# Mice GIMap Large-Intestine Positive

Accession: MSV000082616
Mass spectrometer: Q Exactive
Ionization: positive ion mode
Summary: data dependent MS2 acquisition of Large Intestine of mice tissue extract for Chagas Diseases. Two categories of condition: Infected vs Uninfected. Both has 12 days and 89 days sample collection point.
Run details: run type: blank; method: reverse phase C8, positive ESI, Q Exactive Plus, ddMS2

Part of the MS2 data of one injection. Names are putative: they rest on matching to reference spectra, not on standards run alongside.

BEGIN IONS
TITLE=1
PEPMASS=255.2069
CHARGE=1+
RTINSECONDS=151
69.0449 100 C3H5N2+
255.2070 70 C14H27N2O2+ (precursor)
121.0286 19 C7H5O2+
179.0705 10
59.0495 8 C3H7O+
95.0856 7 C7H11+
237.1973 7 C14H25N2O+
81.0700 5 C6H9+
67.0544 4 C5H7+
69.0701 4 C5H9+
END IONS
Composition C14H27N2O2+; not identified further. Confidence 0.98.

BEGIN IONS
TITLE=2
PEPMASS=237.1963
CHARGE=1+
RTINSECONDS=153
237.1965 100 C14H25N2O+ (precursor)
69.0449 97 C3H5N2+
177.0119 24
61.0110 17
95.0856 8 C7H11+
95.0605 8 C5H7N2+
81.0700 6 C6H9+
67.0545 5 C5H7+
69.0700 4 C5H9+
END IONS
Likely formula C14H24N2O ([M+H]+, ion C14H25N2O+). Confidence 0.91.

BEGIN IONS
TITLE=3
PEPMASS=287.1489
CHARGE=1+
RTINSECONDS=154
113.0599 100 C6H9O2+
69.0337 16 C4H5O+
143.1628 13
142.1592 10
69.0449 7
287.1522 6 C14H23O6+ (precursor)
END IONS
Likely formula C14H22O6 ([M+H]+, ion C14H23O6+). Confidence 0.91.
Ranked candidates for C14H22O6 [M+H]+: C=C(C)C(=O)OCCOCCOCCOC(=O)C(=C)C 0.38 | not listed 0.62

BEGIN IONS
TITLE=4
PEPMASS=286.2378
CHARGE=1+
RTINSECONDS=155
130.0865 100 C6H12NO2+
112.0758 63 C6H10NO+
142.1593 58 C9H20N+
156.1749 49 C10H22N+
69.0701 37 C5H9+
286.2393 31 C16H32NO3+ (precursor)
67.0544 16 C5H7+
84.0809 14 C5H10N+
83.0856 10 C6H11+
55.0546 9 C4H7+
81.0700 8 C6H9+
269.1744 8
268.1949 7
95.0856 6 C7H11+
END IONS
Composition C16H32NO3+; not identified further. Confidence 0.99.

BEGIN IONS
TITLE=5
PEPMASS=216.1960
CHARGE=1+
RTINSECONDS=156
163.1483 100 C12H19+
83.0856 73 C6H11+
55.0546 68 C4H7+
181.1589 67 C12H21O+
69.0701 60 C5H9+
97.1013 48 C7H13+
81.0700 45 C6H9+
198.1856 38 C12H24NO+
107.0856 34 C8H11+
95.0856 33 C7H11+
121.1013 27 C9H13+
57.0702 26 C4H9+
216.1963 25 C12H26NO2+ (precursor)
97.0650 24 C6H9O+
END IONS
Composition C12H26NO2+; not identified further. Confidence 1.00.

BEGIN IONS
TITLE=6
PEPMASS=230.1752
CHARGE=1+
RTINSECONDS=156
212.1647 100 C12H22NO2+
166.1592 20 C11H20N+
149.1326 19 C11H17+
83.0841 14
69.0686 14
81.0684 11
194.1540 11 C12H20NO+
93.0684 9
107.0841 8
142.1592 7 C9H20N+
67.0529 6
95.0841 6
167.1434 6 C11H19O+
184.1700 6 C11H22NO+
END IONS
Composition C12H24NO3+; not identified further. This ion alone may not settle the call. Confidence 0.98.

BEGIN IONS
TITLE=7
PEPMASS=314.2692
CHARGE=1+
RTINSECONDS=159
158.1177 100 C8H16NO2+
156.1749 35 C10H22N+
95.0856 35 C7H11+
140.1072 34 C8H14NO+
314.2709 29 C18H36NO3+ (precursor)
273.1210 28
142.1592 22 C9H20N+
81.0700 16 C6H9+
97.1013 15 C7H13+
172.1332 12 C9H18NO2+
55.0546 11 C4H7+
144.1022 11 C7H14NO2+
69.0701 11 C5H9+
56.0499 10 C3H6N+
END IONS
Composition C18H36NO3+; not identified further. Confidence 0.95.

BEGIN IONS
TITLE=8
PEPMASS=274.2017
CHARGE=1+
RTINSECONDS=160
95.0856 100 C7H11+
211.1695 68 C13H23O2+
228.1962 64 C13H26NO2+
175.1484 52 C13H19+
109.1013 50 C8H13+
81.0700 48 C6H9+
193.1590 48 C13H21O+
67.0544 38 C5H7+
229.1801 37 C13H25O3+
83.0856 31 C6H11+
55.0546 31 C4H7+
69.0701 24 C5H9+
97.1012 23 C7H13+
274.1997 17 C14H28NO4+ (precursor)
END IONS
Composition C14H28NO4+; not identified further. Confidence 1.00.

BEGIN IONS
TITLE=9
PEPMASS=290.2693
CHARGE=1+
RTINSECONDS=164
290.2708 100 C16H36NO3+ (precursor)
242.2484 36 C15H32NO+
88.0759 29 C4H10NO+
56.0499 9 C3H6N+
74.0602 8 C3H8NO+
57.0703 8 C4H9+
58.0656 6 C3H8N+
118.0864 6 C5H12NO2+
122.0813 5 C4H12NO3+
71.0857 4 C5H11+
267.0590 3
272.2609 2
60.0448 2 C2H6NO+
86.0604 2 C4H8NO+
END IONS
Likely formula C16H35NO3 ([M+H]+, ion C16H36NO3+). Likely class: Organonitrogen compounds. Confidence 0.88.
Ranked candidates for C16H35NO3 [M+H]+: N,N-bis(2-hydroxyethyl)dodecan-1-amine oxide, CCCCCCCCCCCC[N+]([O-])(CCO)CCO 0.49 | not listed 0.51

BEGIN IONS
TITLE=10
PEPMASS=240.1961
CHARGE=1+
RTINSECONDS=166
95.0857 100 C7H11+
81.0700 63 C6H9+
67.0545 45 C5H7+
223.1697 35 C14H23O2+
121.1014 28 C9H13+
109.1014 28 C8H13+
240.1962 26 C14H26NO2+ (precursor)
93.0700 25 C7H9+
55.0547 24 C4H7+
79.0544 21 C6H7+
83.0857 19 C6H11+
187.1485 19 C14H19+
69.0701 18 C5H9+
133.0763 17
END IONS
Composition C14H26NO2+; not identified further. Confidence 0.99.

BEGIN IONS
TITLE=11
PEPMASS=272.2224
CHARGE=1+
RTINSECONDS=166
254.2119 100 C15H28NO2+
95.0842 19
69.0688 17
109.0999 15
255.1595 14
81.0687 12
83.0843 12
57.0691 12 C4H9+
212.2374 11
195.1384 11 C12H19O2+
67.0532 10
208.2062 10 C14H26N+
55.0535 9 C4H7+
121.1014 8 C9H13+
END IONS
Composition C15H30NO3+; not identified further. This ion alone may not settle the call. Confidence 0.94.

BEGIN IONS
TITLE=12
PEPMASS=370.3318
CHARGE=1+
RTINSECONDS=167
214.1806 100 C12H24NO2+
128.1436 75 C8H18N+
196.1701 65 C12H22NO+
95.0858 47 C7H11+
142.1593 44 C9H20N+
81.0700 43 C6H9+
67.0544 36 C5H7+
228.1964 35 C13H26NO2+
69.0701 35 C5H9+
370.3278 34 C22H44NO3+ (precursor)
57.0703 26 C4H9+
210.1859 23 C13H24NO+
55.0547 22 C4H7+
109.1014 22 C8H13+
END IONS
Likely formula C22H43NO3 ([M+H]+, ion C22H44NO3+). Confidence 0.71.

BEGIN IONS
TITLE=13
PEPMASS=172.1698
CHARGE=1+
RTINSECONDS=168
172.1697 100 C10H22NO+ (precursor)
88.0758 24 C4H10NO+
148.9774 16
102.0915 13 C5H12NO+
57.0703 11 C4H9+
74.0601 7 C3H8NO+
130.9669 4
116.1071 4 C6H14NO+
71.0857 3 C5H11+
69.0701 3 C5H9+
62.9293 2
162.9903 2
130.9582 2
121.9580 1
END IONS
Likely formula C10H21NO ([M+H]+, ion C10H22NO+). Confidence 0.98.
Ranked candidates for C10H21NO [M+H]+: Decanamide, CCCCCCCCCC(N)=O 0.49 | not listed 0.51

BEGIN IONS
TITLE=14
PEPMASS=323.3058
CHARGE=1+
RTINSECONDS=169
323.3056 100 C20H39N2O+ (precursor)
69.0449 90 C3H5N2+
305.2954 86 C20H37N2+
96.0683 11
235.2171 10 C15H27N2+
109.0762 10 C6H9N2+
249.2330 8 C16H29N2+
263.2483 8 C17H31N2+
95.0605 7 C5H7N2+
55.0547 5 C4H7+
81.0700 5 C6H9+
221.2019 5 C14H25N2+
69.0701 5 C5H9+
95.0857 5 C7H11+
END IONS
Likely formula C20H38N2O ([M+H]+, ion C20H39N2O+). Confidence 0.73.

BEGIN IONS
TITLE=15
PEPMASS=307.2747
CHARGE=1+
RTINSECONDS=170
307.2746 100 C19H35N2O+ (precursor)
69.0449 75 C3H5N2+
59.0495 7 C3H7O+
81.0700 7 C6H9+
95.0857 6 C7H11+
67.0545 6 C5H7+
57.0703 6 C4H9+
55.0547 4 C4H7+
69.0701 4 C5H9+
266.2675 3
END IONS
Best ion formula, uncertain: C19H35N2O+. Confidence 0.88.

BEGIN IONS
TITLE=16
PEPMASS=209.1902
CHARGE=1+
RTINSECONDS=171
209.1876 100
153.1275 61 C10H17O+
95.0856 44 C7H11+
125.0962 40 C8H13O+ (*C#CC(C)(O)CC(C)C)
135.1169 31 C10H15+
107.0856 26 C8H11+
57.0702 24 C4H9+ (*CC(C)C)
83.0856 23 C6H11+
109.1013 20 C8H13+
85.1012 15 C6H13+
111.0806 13 C7H11O+
69.0700 13 C5H9+
93.0700 12 C7H9+
121.1013 12 C9H13+
END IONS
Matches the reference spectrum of 2,4,7,9-Tetramethyl-5-decyne-4,7-diol. Formula C14H26O2, ion [M+H-H2O]+, structure CC(C)CC(C)(O)C#CC(C)(O)CC(C)C.

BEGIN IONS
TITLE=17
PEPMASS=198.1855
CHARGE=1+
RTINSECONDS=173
198.1855 100 C12H24NO+ (precursor)
86.0602 36 C4H8NO+
83.0856 10 C6H11+
69.0701 10 C5H9+
55.0546 10 C4H7+
57.0703 8 C4H9+
163.1483 8 C12H19+
91.0544 8 C7H7+
115.9643 8
97.1013 6 C7H13+
181.1589 6 C12H21O+
81.0700 5 C6H9+
107.0857 4 C8H11+
71.0857 4 C5H11+
END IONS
Likely formula C12H23NO ([M+H]+, ion C12H24NO+). Confidence 0.84.

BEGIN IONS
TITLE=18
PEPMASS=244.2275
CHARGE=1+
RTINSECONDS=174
62.0604 100 C2H8NO+
226.1804 34
244.2274 28 C14H30NO2+ (precursor)
57.0703 23 C4H9+
227.2008 12 C14H27O2+
95.0856 12 C7H11+
112.0507 11
81.0700 10 C6H9+
71.0857 9 C5H11+
55.0547 8 C4H7+
67.0545 7 C5H7+
83.0856 7 C6H11+
180.1749 7 C12H22N+
69.0700 6 C5H9+
END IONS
Level 3: NAE 12:0 | C14H29NO2 | [M+H]+.

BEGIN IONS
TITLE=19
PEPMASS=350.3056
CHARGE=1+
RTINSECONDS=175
81.0700 100 C6H9+
333.2793 89 C22H37O2+
95.0857 76 C7H11+
67.0545 73 C5H7+
93.0701 69 C7H9+
315.2686 45 C22H35O+
107.0857 43 C8H11+
121.1014 41 C9H13+
135.1170 40 C10H15+
79.0544 40 C6H7+
109.1014 34 C8H13+
69.0701 31 C5H9+
105.0701 31 C8H9+
332.2959 29 C22H38NO+
END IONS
Composition C22H40NO2+; not identified further. Confidence 1.00.

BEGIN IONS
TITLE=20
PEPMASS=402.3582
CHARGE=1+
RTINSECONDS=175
283.2636 100 C18H35O2+
402.3582 50 C23H48NO4+ (precursor)
57.0703 13 C4H9+
71.0857 6 C5H11+
95.0857 4 C7H11+
END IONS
Composition C23H48NO4+; not identified further. Confidence 0.99.

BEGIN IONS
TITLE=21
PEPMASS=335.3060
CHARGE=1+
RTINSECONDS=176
69.0449 100 C3H5N2+
335.3063 96 C21H39N2O+ (precursor)
95.0857 7 C7H11+
81.0700 6 C6H9+
57.0703 6 C4H9+
67.0545 5 C5H7+
69.0701 4 C5H9+
END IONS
Composition C21H39N2O+; not identified further. Confidence 0.99.

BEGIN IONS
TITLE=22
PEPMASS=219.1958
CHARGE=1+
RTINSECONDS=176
89.0598 100
57.0703 80 C4H9+
55.0547 42 C4H7+
101.0963 21 C6H13O+
107.0704 17 C4H11O3+
83.0856 14 C6H11+
145.1225 10 C8H17O2+
163.1331 9 C8H19O3+
142.1227 5
END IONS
Composition C12H27O3+; not identified further. Likely class: Organooxygen compounds. Confidence 1.00.

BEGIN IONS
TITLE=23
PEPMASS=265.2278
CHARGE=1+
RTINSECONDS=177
265.2283 100 C16H29N2O+ (precursor)
84.0445 20 C4H6NO+
56.0499 3 C3H6N+
224.2010 2 C14H26NO+
81.0700 2 C6H9+
95.0856 1 C7H11+
67.0544 1 C5H7+
125.0711 1 C6H9N2O+
96.0683 1
55.0546 1 C4H7+
124.0631 1
69.0700 1 C5H9+
END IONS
Best ion formula, uncertain: C16H29N2O+. Confidence 0.57.

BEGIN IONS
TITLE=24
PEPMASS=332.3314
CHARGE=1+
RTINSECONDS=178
332.3315 100 C23H42N+ (precursor)
91.0543 88 C7H7+
58.0655 31 C3H8N+
240.2688 22 C16H34N+
119.0858 9 C9H11+
END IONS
Composition C23H42N+; not identified further. Confidence 1.00.

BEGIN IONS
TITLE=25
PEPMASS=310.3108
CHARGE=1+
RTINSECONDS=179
98.0966 100 C6H12N+
252.2689 46 C17H34N+
310.3107 27 C20H40NO+ (precursor)
57.0703 14 C4H9+
60.0811 7 C3H10N+
55.0547 5 C4H7+
69.0701 4 C5H9+
END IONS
Best ion formula, uncertain: C20H40NO+. Confidence 0.76.

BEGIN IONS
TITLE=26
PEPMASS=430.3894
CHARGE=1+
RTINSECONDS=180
311.2946 100 C20H39O2+
430.3892 52 C25H52NO4+ (precursor)
57.0702 15 C4H9+
71.0857 7 C5H11+
95.0856 4 C7H11+
END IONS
Composition C25H52NO4+; not identified further. Confidence 0.93.

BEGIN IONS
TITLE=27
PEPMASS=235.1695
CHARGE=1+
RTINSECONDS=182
235.1695 100 C15H23O2+ (precursor)
57.0703 34 C4H9+
179.1069 20 C11H15O2+
95.0858 6 C7H11+
81.0700 6 C6H9+
217.1953 5
67.0545 5 C5H7+
113.9640 5
193.9303 4
91.0543 4 C7H7+
69.0700 4 C5H9+
55.0547 4 C4H7+
109.1014 3 C8H13+
93.0700 3 C7H9+
END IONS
Likely formula C15H22O2 ([M+H]+, ion C15H23O2+). Confidence 0.96.
Ranked candidates for C15H22O2 [M+H]+: 3,5-Ditert-butyl-4-hydroxybenzaldehyde, CC(C)(C)c1cc(C=O)cc(C(C)(C)C)c1O 0.11 | 3,5-Di-tert-butylsalicylaldehyde, CC(C)(C)c1cc(C=O)c(O)c(C(C)(C)C)c1 0.11 | 3,5-Di-tert-butylbenzoic acid, CC(C)(C)c1cc(C(=O)O)cc(C(C)(C)C)c1 0.04 | not listed 0.74

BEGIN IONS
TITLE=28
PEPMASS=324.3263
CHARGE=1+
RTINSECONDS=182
98.0966 100 C6H12N+
266.2846 46 C18H36N+
324.3262 41 C21H42NO+ (precursor)
57.0703 15 C4H9+
95.0857 6 C7H11+
81.0700 6 C6H9+
307.2637 4
END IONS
Best ion formula, uncertain: C21H42NO+. May be an in-source fragment. Confidence 0.53.

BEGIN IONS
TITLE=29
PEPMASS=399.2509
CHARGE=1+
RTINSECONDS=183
199.0733 100 C6H16O5P+
57.0703 78 C4H9+
299.1622 59 C12H28O6P+
55.0547 32 C4H7+
83.0856 22 C6H11+
98.9843 21 H4O4P+
101.0963 18 C6H13O+
399.2524 13 C18H40O7P+ (precursor)
143.0105 10 C2H8O5P+
125.0000 7 C2H6O4P+
184.0738 6
59.0495 6 C3H7O+
END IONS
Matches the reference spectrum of Tri(butoxyethyl)phosphate. Formula C18H39O7P, ion [M+H]+, structure CCCCOCCOP(=O)(OCCOCCCC)OCCOCCCC.

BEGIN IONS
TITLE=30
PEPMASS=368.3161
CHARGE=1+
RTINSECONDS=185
81.0700 100 C6H9+
67.0545 91 C5H7+
333.2790 89 C22H37O2+
95.0857 85 C7H11+
350.3068 82 C22H40NO2+
109.1014 63 C8H13+
69.0701 63 C5H9+
57.0703 54 C4H9+
55.0547 49 C4H7+
184.2063 46 C12H26N+
93.0701 45 C7H9+
83.0857 42 C6H11+
170.1906 37 C11H24N+
121.1013 37 C9H13+
END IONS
Composition C22H42NO3+; not identified further. Confidence 0.99.

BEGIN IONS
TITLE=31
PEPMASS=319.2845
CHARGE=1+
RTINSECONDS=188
89.0598 100
81.0700 61 C6H9+
57.0703 61 C4H9+
151.0967 57 C6H15O4+
95.0857 54 C7H11+
67.0545 51 C5H7+
71.0857 38 C5H11+
109.1014 27 C8H13+
85.1013 27 C6H13+
133.0861 22
69.0701 16 C5H9+
123.1169 13 C9H15+
93.0700 12 C7H9+
121.1013 11 C9H13+
END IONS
Composition C18H39O4+; not identified further. Likely class: Organooxygen compounds. Confidence 1.00.

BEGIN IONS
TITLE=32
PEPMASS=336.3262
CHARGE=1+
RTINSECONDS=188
95.0856 100 C7H11+
81.0700 98 C6H9+
319.3004 89 C22H39O+
69.0701 86 C5H9+
67.0544 65 C5H7+
336.3272 63 C22H42NO+ (precursor)
55.0546 63 C4H7+
83.0856 61 C6H11+
109.1013 54 C8H13+
97.1013 44 C7H13+
301.2891 41 C22H37+
57.0702 40 C4H9+
151.0967 39
89.0598 29
END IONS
Composition C22H42NO+; not identified further. Confidence 0.99.

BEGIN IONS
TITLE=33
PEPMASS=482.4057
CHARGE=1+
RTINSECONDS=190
89.0598 100
283.1754 49 C12H27O7+
133.0861 47
57.0703 33 C4H9+
465.3790 31 C25H53O7+
71.0857 25 C5H11+
177.1123 18
85.1013 15 C6H13+
271.2636 8
310.3111 6
341.3051 5
69.0701 4 C5H9+
130.0866 4
END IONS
Likely formula C25H52O7 ([M+NH4]+, ion C25H56NO7+). Confidence 0.98.
Ranked candidates for C25H52O7 [M+NH4]+: CCCCCCCCCCCCCOCCOCCOCCOCCOCCOCCO 0.30 | CC(C)CCCCCCCCCCOCCOCCOCCOCCOCCOCCO 0.11 | not listed 0.59
